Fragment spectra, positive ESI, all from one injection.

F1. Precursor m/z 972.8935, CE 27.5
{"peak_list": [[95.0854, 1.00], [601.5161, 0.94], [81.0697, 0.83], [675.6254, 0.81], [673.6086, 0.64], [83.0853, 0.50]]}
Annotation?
Lipid: TG 59:3 (C62H114O6, [M+NH4]+).
Fragment ions: m/z 81.0697 C6H9+; m/z 83.0853 C6H11+; m/z 95.0854 C7H11+; m/z 601.5161 C39H69O4+; m/z 675.6254 C44H83O4+

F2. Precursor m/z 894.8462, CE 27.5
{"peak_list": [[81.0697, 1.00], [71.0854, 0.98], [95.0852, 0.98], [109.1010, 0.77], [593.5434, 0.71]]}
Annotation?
Ion formula probably C56H112NO6+.
Fragment ions: m/z 71.0854 C5H11+; m/z 81.0697 C6H9+; m/z 95.0852 C7H11+; m/z 109.1010 C8H13+

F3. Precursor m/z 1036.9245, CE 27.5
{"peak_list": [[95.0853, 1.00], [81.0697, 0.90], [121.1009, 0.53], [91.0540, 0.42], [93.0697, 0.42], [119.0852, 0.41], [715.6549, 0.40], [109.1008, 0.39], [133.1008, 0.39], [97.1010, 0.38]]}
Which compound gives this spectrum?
Ion formula probably C67H122NO6+.
Fragment ions: m/z 81.0697 C6H9+; m/z 91.0540 C7H7+; m/z 93.0697 C7H9+; m/z 95.0853 C7H11+; m/z 97.1010 C7H13+; m/z 109.1008 C8H13+; m/z 119.0852 C9H11+; m/z 121.1009 C9H13+; m/z 133.1008 C10H13+

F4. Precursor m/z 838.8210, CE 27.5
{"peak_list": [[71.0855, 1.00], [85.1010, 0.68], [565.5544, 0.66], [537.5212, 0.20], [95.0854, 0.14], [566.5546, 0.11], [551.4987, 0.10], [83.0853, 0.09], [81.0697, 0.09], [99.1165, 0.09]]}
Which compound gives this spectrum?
Ion formula probably C53H108NO5+.
Fragment ions: m/z 71.0855 C5H11+; m/z 81.0697 C6H9+; m/z 83.0853 C6H11+; m/z 85.1010 C6H13+; m/z 95.0854 C7H11+; m/z 99.1165 C7H15+; m/z 565.5544 C37H73O3+

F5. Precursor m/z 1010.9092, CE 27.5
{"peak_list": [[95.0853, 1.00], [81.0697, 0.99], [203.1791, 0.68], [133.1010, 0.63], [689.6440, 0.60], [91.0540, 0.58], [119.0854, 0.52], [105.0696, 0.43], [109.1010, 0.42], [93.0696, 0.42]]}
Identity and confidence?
Ion formula probably C65H120NO6+.
Fragment ions: m/z 81.0697 C6H9+; m/z 91.0540 C7H7+; m/z 93.0696 C7H9+; m/z 95.0853 C7H11+; m/z 105.0696 C8H9+; m/z 109.1010 C8H13+; m/z 119.0854 C9H11+; m/z 133.1010 C10H13+; m/z 203.1791 C15H23+; m/z 689.6440 C45H85O4+
